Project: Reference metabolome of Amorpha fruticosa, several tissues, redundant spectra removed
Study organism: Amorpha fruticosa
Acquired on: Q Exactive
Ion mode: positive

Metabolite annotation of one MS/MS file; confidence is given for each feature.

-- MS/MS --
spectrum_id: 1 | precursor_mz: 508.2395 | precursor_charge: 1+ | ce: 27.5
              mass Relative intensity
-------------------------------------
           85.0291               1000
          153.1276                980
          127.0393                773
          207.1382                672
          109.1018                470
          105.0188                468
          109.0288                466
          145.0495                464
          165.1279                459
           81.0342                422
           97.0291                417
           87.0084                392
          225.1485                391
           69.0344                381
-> Ion C22H38NO12+, likely [M+NH4]+ of C22H34O12; structure open.
Fragment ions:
69.0344 = C4H5O+
81.0342 = C5H5O+
85.0291 = C4H5O2+
87.0084 = C3H3O3+
97.0291 = C5H5O2+
105.0188 = C3H5O4+
109.0288 = C6H5O2+
109.1018 = C8H13+
127.0393 = C6H7O3+
145.0495 = C6H9O4+
153.1276 = C10H17O+
165.1279 = C11H17O+
207.1382 = C13H19O2+
225.1485 = C13H21O3+

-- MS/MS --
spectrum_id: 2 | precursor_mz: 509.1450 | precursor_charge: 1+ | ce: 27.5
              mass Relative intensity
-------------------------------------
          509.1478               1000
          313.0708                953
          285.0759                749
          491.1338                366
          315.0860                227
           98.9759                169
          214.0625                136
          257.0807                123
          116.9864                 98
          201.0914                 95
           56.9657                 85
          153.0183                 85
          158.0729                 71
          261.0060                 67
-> Ion C27H25O10+, likely [M+H]+ of C27H24O10; structure open.
Fragment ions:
153.0183 = C7H5O4+
201.0914 = C13H13O2+
214.0625 = C13H10O3+•
257.0807 = C15H13O4+
285.0759 = C16H13O5+
313.0708 = C17H13O6+
315.0860 = C17H15O6+
491.1338 = C27H23O9+ loss of H2O
509.1478 = C27H25O10+ precursor

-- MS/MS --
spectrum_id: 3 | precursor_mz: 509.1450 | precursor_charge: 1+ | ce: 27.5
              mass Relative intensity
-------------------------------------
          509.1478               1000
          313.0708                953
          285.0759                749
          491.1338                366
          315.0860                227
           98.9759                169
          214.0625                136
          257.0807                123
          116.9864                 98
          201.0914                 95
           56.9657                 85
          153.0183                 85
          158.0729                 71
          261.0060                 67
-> Ion C27H25O10+, likely [M+H]+ of C27H24O10; structure open.
Fragment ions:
153.0183 = C7H5O4+
201.0914 = C13H13O2+
214.0625 = C13H10O3+•
257.0807 = C15H13O4+
285.0759 = C16H13O5+
313.0708 = C17H13O6+
315.0860 = C17H15O6+
491.1338 = C27H23O9+ loss of H2O
509.1478 = C27H25O10+ precursor

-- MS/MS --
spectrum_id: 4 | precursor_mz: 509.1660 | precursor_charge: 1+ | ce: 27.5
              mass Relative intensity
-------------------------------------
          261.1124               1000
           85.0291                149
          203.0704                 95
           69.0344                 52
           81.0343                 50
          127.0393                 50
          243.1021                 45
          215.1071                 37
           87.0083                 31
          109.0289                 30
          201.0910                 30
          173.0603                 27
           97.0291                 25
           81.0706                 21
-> Composition C24H29O12+; not identified further.
Fragment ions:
69.0344 = C4H5O+
81.0343 = C5H5O+
85.0291 = C4H5O2+
127.0393 = C6H7O3+
203.0704 = C12H11O3+
243.1021 = C15H15O3+
261.1124 = C15H17O4+

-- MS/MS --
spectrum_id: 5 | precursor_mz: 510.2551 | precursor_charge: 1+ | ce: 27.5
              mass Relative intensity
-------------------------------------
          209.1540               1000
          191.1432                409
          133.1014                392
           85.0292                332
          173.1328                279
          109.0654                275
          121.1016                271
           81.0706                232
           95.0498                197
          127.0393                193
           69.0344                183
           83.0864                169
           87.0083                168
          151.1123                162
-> Ion C22H40NO12+, likely [M+NH4]+ of C22H36O12; structure open.
Fragment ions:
69.0344 = C4H5O+
81.0706 = C6H9+
83.0864 = C6H11+
85.0292 = C4H5O2+
87.0083 = C3H3O3+
95.0498 = C6H7O+
109.0654 = C7H9O+
121.1016 = C9H13+
127.0393 = C6H7O3+
133.1014 = C10H13+
151.1123 = C10H15O+
173.1328 = C13H17+
191.1432 = C13H19O+
209.1540 = C13H21O2+

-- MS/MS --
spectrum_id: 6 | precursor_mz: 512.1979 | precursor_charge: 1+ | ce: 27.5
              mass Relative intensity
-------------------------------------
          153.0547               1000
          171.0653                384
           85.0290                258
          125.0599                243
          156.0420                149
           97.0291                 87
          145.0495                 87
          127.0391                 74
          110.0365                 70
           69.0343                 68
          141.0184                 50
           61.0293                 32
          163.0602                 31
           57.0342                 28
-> Ion C20H34NO14+, likely [M+NH4]+ of C20H30O14; structure open.
Fragment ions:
69.0343 = C4H5O+
85.0290 = C4H5O2+
97.0291 = C5H5O2+
125.0599 = C7H9O2+
127.0391 = C6H7O3+
141.0184 = C6H5O4+
145.0495 = C6H9O4+
153.0547 = C8H9O3+
156.0420 = C7H8O4+•
171.0653 = C8H11O4+

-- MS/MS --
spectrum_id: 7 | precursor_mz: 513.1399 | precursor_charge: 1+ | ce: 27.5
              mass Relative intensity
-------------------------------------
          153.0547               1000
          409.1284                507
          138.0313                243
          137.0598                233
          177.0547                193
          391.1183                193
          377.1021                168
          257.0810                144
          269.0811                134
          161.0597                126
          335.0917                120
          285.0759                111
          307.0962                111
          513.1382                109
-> Best ion formula, uncertain: C26H25O11+.
Fragment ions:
137.0598 = C8H9O2+
138.0313 = C7H6O3+•
153.0547 = C8H9O3+
161.0597 = C10H9O2+
177.0547 = C10H9O3+
257.0810 = C15H13O4+
269.0811 = C16H13O4+
285.0759 = C16H13O5+
307.0962 = C19H15O4+
335.0917 = C20H15O5+
377.1021 = C22H17O6+
391.1183 = C23H19O6+
409.1284 = C23H21O7+
513.1382 = C26H25O11+ precursor

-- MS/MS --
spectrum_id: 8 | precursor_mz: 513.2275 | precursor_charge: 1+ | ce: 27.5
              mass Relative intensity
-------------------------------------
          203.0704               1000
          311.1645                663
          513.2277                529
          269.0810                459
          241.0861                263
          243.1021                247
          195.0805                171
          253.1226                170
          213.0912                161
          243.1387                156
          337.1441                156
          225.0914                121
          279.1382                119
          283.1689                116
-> Best ion formula, uncertain: C32H33O6+.
Fragment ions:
195.0805 = C14H11O+
203.0704 = C12H11O3+
213.0912 = C14H13O2+
225.0914 = C15H13O2+
241.0861 = C15H13O3+
243.1021 = C15H15O3+
243.1387 = C16H19O2+
253.1226 = C17H17O2+
269.0810 = C16H13O4+
279.1382 = C19H19O2+
283.1689 = C19H23O2+
311.1645 = C20H23O3+
337.1441 = C21H21O4+
513.2277 = C32H33O6+ precursor

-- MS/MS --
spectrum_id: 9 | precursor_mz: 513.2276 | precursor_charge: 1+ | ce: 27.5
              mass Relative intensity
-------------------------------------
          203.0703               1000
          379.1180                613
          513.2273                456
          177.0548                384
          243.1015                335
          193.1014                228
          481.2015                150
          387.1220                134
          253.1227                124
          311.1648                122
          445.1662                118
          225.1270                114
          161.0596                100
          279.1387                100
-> The ion is best explained as C32H33O6+.
Fragment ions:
161.0596 = C10H9O2+
177.0548 = C10H9O3+
193.1014 = C15H13+
203.0703 = C12H11O3+
225.1270 = C16H17O+
243.1015 = C15H15O3+
253.1227 = C17H17O2+
279.1387 = C19H19O2+
311.1648 = C20H23O3+
379.1180 = C22H19O6+
445.1662 = C27H25O6+ loss of C5H8
481.2015 = C31H29O5+ loss of CH4O
513.2273 = C32H33O6+ precursor

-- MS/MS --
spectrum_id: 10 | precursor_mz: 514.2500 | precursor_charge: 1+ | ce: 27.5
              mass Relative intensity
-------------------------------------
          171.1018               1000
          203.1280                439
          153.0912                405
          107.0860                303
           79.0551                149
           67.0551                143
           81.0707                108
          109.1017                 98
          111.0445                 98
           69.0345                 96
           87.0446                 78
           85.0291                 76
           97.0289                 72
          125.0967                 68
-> Ion C21H40NO13+, likely [M+NH4]+ of C21H36O13; structure open.
Fragment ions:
67.0551 = C5H7+
69.0345 = C4H5O+
79.0551 = C6H7+
81.0707 = C6H9+
85.0291 = C4H5O2+
87.0446 = C4H7O2+
97.0289 = C5H5O2+
107.0860 = C8H11+
109.1017 = C8H13+
111.0445 = C6H7O2+
125.0967 = C8H13O+
153.0912 = C9H13O2+
171.1018 = C9H15O3+
203.1280 = C10H19O4+

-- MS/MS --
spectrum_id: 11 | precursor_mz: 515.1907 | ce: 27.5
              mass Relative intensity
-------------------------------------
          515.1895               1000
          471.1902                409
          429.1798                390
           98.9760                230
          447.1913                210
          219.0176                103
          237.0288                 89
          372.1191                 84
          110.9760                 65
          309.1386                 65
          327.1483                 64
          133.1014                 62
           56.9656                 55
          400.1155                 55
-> Unknown.

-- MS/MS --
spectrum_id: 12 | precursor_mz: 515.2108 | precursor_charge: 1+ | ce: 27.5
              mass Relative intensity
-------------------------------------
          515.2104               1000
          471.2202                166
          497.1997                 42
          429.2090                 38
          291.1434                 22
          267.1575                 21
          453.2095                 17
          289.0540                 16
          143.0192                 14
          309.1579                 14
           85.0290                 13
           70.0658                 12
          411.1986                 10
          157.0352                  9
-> Ion C22H36NaO12+, likely [M+Na]+ of C22H36O12; structure open.
Fragment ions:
85.0290 = C4H5O2+
143.0192 = C2H7O7+
157.0352 = C3H9O7+
267.1575 = C13H24NaO4+
289.0540 = C9H14NaO9+
291.1434 = C13H23O7+
411.1986 = C19H32NaO8+
429.2090 = C19H34NaO9+ loss of C3H2O3
453.2095 = C21H34NaO9+ loss of CH2O3
471.2202 = C21H36NaO10+ loss of CO2
497.1997 = C22H34NaO11+ loss of H2O
515.2104 = C22H36NaO12+ precursor

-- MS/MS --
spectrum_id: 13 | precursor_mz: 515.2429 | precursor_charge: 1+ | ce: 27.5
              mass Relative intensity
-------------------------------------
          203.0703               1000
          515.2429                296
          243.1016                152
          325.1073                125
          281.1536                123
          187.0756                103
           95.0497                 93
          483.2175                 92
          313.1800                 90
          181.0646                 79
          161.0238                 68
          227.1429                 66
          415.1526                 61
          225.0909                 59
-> Best ion formula, uncertain: C32H35O6+.
Fragment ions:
95.0497 = C6H7O+
161.0238 = C9H5O3+
181.0646 = C13H9O+
187.0756 = C12H11O2+
203.0703 = C12H11O3+
225.0909 = C15H13O2+
227.1429 = C16H19O+
243.1016 = C15H15O3+
281.1536 = C19H21O2+
313.1800 = C20H25O3+
325.1073 = C19H17O5+
483.2175 = C31H31O5+ loss of CH4O
515.2429 = C32H35O6+ precursor

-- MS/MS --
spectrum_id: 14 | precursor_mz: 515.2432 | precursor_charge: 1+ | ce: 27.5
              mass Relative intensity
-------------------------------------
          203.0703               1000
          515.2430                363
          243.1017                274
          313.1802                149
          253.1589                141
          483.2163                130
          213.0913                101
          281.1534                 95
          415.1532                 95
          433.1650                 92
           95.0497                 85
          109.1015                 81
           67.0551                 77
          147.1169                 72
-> Best ion formula, uncertain: C32H35O6+.
Fragment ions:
67.0551 = C5H7+
95.0497 = C6H7O+
109.1015 = C8H13+
147.1169 = C11H15+
203.0703 = C12H11O3+
213.0913 = C14H13O2+
243.1017 = C15H15O3+
253.1589 = C18H21O+
281.1534 = C19H21O2+
313.1802 = C20H25O3+
433.1650 = C26H25O6+ loss of C6H10
483.2163 = C31H31O5+ loss of CH4O
515.2430 = C32H35O6+ precursor

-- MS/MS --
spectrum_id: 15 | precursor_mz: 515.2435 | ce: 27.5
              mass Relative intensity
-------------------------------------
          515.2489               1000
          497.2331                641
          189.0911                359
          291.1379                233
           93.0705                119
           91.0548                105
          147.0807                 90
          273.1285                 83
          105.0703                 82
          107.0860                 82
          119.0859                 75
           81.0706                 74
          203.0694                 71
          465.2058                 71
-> Unassigned.

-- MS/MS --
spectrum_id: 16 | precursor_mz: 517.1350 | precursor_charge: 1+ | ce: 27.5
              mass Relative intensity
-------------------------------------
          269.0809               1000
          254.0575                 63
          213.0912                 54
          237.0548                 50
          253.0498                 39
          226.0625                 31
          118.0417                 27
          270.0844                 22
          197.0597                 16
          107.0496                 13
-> Level 2: 6'-Malonyl Ononin | C25H24O12 | [M+H]+ | COc1ccc(-c2coc3cc(OC4OC(COC(=O)CC(=O)O)C(O)C(O)C4O)ccc3c2=O)cc1 Stereochemistry is not determined.
Fragment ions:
107.0496 = C7H7O+
197.0597 = C13H9O2+
213.0912 = C14H13O2+
237.0548 = C15H9O3+
253.0498 = C15H9O4+
269.0809 = C16H13O4+

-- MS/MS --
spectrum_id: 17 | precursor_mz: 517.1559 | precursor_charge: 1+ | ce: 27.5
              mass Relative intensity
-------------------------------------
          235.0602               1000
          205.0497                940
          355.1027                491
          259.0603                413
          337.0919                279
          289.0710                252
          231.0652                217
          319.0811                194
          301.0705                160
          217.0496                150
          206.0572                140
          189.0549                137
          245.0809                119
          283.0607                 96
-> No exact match. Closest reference: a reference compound, O=c1ccc2c(O)c(C3OC(CO)C(O)C(O)C3O)c(O)c(OC3OC(CO)C(O)C(O)C3O)c2o1 ([M+H]+ 519.1344), shifted by -1.9793 (+CH2 -O). That gives C22H28O14 ([M+H]+). The formula is firmer than the structure.
Fragment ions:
189.0549 = C11H9O3+
205.0497 = C11H9O4+
206.0572 = C11H10O4+•
217.0496 = C12H9O4+
231.0652 = C13H11O4+
235.0602 = C12H11O5+
245.0809 = C14H13O4+
259.0603 = C14H11O5+
283.0607 = C16H11O5+
289.0710 = C15H13O6+
319.0811 = C16H15O7+
337.0919 = C16H17O8+
355.1027 = C16H19O9+

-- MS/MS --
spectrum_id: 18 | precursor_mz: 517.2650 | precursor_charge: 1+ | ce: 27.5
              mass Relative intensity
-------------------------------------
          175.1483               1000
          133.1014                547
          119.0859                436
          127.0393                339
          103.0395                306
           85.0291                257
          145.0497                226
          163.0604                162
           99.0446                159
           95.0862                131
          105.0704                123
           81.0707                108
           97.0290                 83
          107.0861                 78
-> Composition C25H41O11+; not identified further.
Fragment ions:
81.0707 = C6H9+
85.0291 = C4H5O2+
95.0862 = C7H11+
97.0290 = C5H5O2+
99.0446 = C5H7O2+
103.0395 = C4H7O3+
105.0704 = C8H9+
107.0861 = C8H11+
119.0859 = C9H11+
127.0393 = C6H7O3+
133.1014 = C10H13+
145.0497 = C6H9O4+
163.0604 = C6H11O5+
175.1483 = C13H19+

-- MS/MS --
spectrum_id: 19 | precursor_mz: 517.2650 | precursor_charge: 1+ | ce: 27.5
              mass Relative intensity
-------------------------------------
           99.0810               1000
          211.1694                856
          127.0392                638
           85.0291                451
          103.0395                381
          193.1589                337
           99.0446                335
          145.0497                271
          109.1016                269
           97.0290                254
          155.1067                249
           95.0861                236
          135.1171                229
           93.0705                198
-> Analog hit: a known compound | CC1CCC2(O1)C(C)(C)CC(OC1OC(COC3OCC(O)(CO)C3O)C(O)C(O)C1O)CC2(C)O | [M+H-H2O]+ | delta +12.0000 | +C. Ion formula C25H41O11+. Treat the relationship as a lead only.
Fragment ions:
85.0291 = C4H5O2+
93.0705 = C7H9+
95.0861 = C7H11+
97.0290 = C5H5O2+
99.0446 = C5H7O2+
99.0810 = C6H11O+
109.1016 = C8H13+
127.0392 = C6H7O3+
135.1171 = C10H15+
145.0497 = C6H9O4+
155.1067 = C9H15O2+
193.1589 = C13H21O+
211.1694 = C13H23O2+

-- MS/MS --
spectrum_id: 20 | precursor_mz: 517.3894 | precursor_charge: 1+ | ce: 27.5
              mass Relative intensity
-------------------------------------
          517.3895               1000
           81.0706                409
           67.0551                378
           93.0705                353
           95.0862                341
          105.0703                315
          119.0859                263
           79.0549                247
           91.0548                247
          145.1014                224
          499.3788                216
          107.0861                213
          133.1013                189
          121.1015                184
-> Composition C32H53O5+; not identified further.
Fragment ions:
67.0551 = C5H7+
79.0549 = C6H7+
81.0706 = C6H9+
91.0548 = C7H7+
93.0705 = C7H9+
95.0862 = C7H11+
105.0703 = C8H9+
107.0861 = C8H11+
119.0859 = C9H11+
121.1015 = C9H13+
133.1013 = C10H13+
145.1014 = C11H13+
499.3788 = C32H51O4+ loss of H2O
517.3895 = C32H53O5+ precursor

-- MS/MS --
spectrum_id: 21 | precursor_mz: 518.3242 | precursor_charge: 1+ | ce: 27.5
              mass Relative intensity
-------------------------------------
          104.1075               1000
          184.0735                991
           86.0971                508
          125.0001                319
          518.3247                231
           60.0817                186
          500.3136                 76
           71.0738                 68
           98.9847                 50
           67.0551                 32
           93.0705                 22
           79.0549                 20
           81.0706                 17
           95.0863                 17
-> lysophosphatidylcholine; LPC 18:3; C26H48NO7P; [M+H]+.
Fragment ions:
60.0817 = C3H10N+
86.0971 = C5H12N+
98.9847 = H4O4P+
104.1075 = C5H14NO+
125.0001 = C2H6O4P+
184.0735 = C5H15NO4P+
500.3136 = C26H47NO6P+ loss of H2O
518.3247 = C26H49NO7P+ precursor

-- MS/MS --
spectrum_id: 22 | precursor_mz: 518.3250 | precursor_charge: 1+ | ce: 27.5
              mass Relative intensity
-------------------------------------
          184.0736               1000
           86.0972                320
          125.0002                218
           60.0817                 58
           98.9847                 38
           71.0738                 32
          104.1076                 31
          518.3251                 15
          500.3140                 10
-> Level 3: LPC 18:3 | C26H48NO7P | [M+H]+.
Fragment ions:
60.0817 = C3H10N+
86.0972 = C5H12N+
125.0002 = C2H6O4P+
184.0736 = C5H15NO4P+
518.3251 = C26H49NO7P+ precursor

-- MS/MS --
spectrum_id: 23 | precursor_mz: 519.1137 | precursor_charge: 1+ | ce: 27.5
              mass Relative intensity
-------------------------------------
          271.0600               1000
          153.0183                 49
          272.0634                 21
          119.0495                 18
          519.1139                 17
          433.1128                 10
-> Composition C24H23O13+; not identified further.
Chance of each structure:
O=C(O)CC(=O)OCC1OC(Oc2cc(O)c3c(=O)cc(-c4ccc(O)cc4)oc3c2)C(O)C(O)C1O as [M+H]+ 40%
O=C(O)CC(=O)OC1C(Oc2cc(O)c3c(=O)c(-c4ccc(O)cc4)coc3c2)OC(CO)C(O)C1O as [M+H]+ 5%
Pelargonidin 3-O-(6-O-malonyl-glucoside), O=C(O)CC(=O)OCC1OC(Oc2cc3c(O)cc(O)cc3[o+]c2-c2ccc(O)cc2)C(O)C(O)C1O as [M]+ 4%
Malonylgenistin, O=C(O)CC(=O)OCC1OC(Oc2cc(O)c3c(=O)c(-c4ccc(O)cc4)coc3c2)C(O)C(O)C1O as [M+H]+ 4%
something else 47%
Fragment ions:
153.0183 = C7H5O4+
271.0600 = C15H11O5+
519.1139 = C24H23O13+ precursor

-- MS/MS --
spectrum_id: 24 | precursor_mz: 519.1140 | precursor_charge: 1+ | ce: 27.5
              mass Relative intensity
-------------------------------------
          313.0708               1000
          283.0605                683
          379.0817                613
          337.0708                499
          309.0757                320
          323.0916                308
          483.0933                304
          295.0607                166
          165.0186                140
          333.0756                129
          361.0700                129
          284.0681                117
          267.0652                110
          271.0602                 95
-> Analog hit: Eriodictyol-7-O-glucoside | O=C1CC(c2ccc(O)c(O)c2)Oc2cc(OC3OC(CO)C(O)C(O)C3O)cc(O)c21 | [M+H-H2O]+ | delta +86.0004 | +C3H2O3. Ion formula C24H23O13+. The formula is firmer than the structure.
Fragment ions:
165.0186 = C8H5O4+
267.0652 = C16H11O4+
271.0602 = C15H11O5+
283.0605 = C16H11O5+
284.0681 = C16H12O5+•
295.0607 = C17H11O5+
309.0757 = C18H13O5+
313.0708 = C17H13O6+
323.0916 = C19H15O5+
333.0756 = C20H13O5+
337.0708 = C19H13O6+
379.0817 = C21H15O7+
483.0933 = C24H19O11+ loss of 2 H2O

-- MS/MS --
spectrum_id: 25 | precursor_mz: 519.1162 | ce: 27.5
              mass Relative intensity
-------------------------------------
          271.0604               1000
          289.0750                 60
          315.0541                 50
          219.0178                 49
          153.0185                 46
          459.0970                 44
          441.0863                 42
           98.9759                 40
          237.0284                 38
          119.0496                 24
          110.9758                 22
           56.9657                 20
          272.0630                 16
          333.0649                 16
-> Not annotated.

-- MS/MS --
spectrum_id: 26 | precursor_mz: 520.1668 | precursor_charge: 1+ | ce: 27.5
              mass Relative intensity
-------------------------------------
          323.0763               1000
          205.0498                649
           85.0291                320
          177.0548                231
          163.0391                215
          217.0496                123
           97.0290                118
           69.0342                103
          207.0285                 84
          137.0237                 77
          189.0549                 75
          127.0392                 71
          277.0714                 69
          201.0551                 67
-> Ion C21H30NO14+, likely [M+NH4]+ of C21H26O14; structure open.
Fragment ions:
69.0342 = C4H5O+
85.0291 = C4H5O2+
97.0290 = C5H5O2+
127.0392 = C6H7O3+
137.0237 = C7H5O3+
163.0391 = C9H7O3+
177.0548 = C10H9O3+
189.0549 = C11H9O3+
201.0551 = C12H9O3+
205.0498 = C11H9O4+
207.0285 = C10H7O5+
217.0496 = C12H9O4+
277.0714 = C14H13O6+
323.0763 = C15H15O8+

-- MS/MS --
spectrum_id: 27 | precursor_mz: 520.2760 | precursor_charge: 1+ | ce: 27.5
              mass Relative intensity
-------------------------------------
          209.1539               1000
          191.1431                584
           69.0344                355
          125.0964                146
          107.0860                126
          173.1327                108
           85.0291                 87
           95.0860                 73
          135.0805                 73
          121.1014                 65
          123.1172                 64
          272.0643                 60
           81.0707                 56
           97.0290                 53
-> Ion C24H42NO11+, likely [M+NH4]+ of C24H38O11; structure open.
Chance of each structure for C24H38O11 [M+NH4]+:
CC1=C(C=CC(C)OC2OC(COC3OCC(O)C(O)C3O)C(O)C(O)C2O)C(C)(C)CC(=O)C1 9%
CC(=O)C=CC1=C(C)CC(OC2OC(COC3OCC(O)(CO)C3O)C(O)C(O)C2O)CC1(C)C 3%
something else 88%
Fragment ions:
69.0344 = C4H5O+
81.0707 = C6H9+
85.0291 = C4H5O2+
95.0860 = C7H11+
97.0290 = C5H5O2+
107.0860 = C8H11+
121.1014 = C9H13+
123.1172 = C9H15+
125.0964 = C8H13O+
135.0805 = C9H11O+
173.1327 = C13H17+
191.1431 = C13H19O+
209.1539 = C13H21O2+

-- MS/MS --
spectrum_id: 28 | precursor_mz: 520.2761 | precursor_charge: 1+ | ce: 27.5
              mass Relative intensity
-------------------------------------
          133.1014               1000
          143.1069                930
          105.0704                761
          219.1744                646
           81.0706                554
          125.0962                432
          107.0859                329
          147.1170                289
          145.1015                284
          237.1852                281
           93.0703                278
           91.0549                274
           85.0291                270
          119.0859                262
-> Ion C24H42NO11+, likely [M+NH4]+ of C24H38O11; structure open.
Fragment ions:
81.0706 = C6H9+
85.0291 = C4H5O2+
91.0549 = C7H7+
93.0703 = C7H9+
105.0704 = C8H9+
107.0859 = C8H11+
119.0859 = C9H11+
125.0962 = C8H13O+
133.1014 = C10H13+
143.1069 = C8H15O2+
145.1015 = C11H13+
147.1170 = C11H15+
219.1744 = C15H23O+
237.1852 = C15H25O2+

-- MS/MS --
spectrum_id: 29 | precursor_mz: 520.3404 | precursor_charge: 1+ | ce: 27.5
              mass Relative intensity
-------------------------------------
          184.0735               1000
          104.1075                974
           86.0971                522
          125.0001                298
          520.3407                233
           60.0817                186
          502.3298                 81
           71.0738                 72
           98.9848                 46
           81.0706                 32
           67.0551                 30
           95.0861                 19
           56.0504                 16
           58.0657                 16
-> lysophosphatidylcholine; LPC 18:2; C26H50NO7P; [M+H]+. The chain is known only by its carbons and double bonds.
Fragment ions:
60.0817 = C3H10N+
86.0971 = C5H12N+
98.9848 = H4O4P+
104.1075 = C5H14NO+
125.0001 = C2H6O4P+
184.0735 = C5H15NO4P+
502.3298 = C26H49NO6P+ loss of H2O
520.3407 = C26H51NO7P+ precursor

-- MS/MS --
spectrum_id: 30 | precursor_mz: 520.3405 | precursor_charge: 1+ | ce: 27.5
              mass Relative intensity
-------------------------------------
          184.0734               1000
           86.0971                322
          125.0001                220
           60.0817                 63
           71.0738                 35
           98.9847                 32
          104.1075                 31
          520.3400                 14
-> LPC 18:2, C26H50NO7P, [M+H]+; lysophosphatidylcholine by its class-specific fragments.
Fragment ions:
60.0817 = C3H10N+
86.0971 = C5H12N+
125.0001 = C2H6O4P+
184.0734 = C5H15NO4P+
520.3400 = C26H51NO7P+ precursor

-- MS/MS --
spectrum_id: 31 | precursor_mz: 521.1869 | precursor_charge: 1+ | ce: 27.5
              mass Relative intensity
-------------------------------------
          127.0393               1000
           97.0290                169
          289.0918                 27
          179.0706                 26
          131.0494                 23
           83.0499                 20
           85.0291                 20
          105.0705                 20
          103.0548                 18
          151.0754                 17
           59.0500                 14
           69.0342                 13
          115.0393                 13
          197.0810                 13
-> Composition C22H33O14+; not identified further.
Fragment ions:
97.0290 = C5H5O2+
127.0393 = C6H7O3+

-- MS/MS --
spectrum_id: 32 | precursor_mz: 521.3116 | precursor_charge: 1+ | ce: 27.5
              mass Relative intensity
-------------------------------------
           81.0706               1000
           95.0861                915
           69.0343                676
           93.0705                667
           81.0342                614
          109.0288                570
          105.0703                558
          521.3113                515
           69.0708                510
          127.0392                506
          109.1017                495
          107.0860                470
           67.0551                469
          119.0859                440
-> Composition C29H45O8+; not identified further.
Fragment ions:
67.0551 = C5H7+
69.0343 = C4H5O+
69.0708 = C5H9+
81.0342 = C5H5O+
81.0706 = C6H9+
93.0705 = C7H9+
95.0861 = C7H11+
105.0703 = C8H9+
107.0860 = C8H11+
109.0288 = C6H5O2+
109.1017 = C8H13+
119.0859 = C9H11+
127.0392 = C6H7O3+
521.3113 = C29H45O8+ precursor

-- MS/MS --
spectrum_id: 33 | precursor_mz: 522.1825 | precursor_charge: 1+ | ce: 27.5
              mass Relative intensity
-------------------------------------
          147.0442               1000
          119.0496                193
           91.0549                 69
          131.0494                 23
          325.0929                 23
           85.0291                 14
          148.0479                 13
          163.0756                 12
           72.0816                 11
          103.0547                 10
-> Ion C21H32NO14+, likely [M+NH4]+ of C21H28O14; structure open.
Fragment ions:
91.0549 = C7H7+
119.0496 = C8H7O+
147.0442 = C9H7O2+
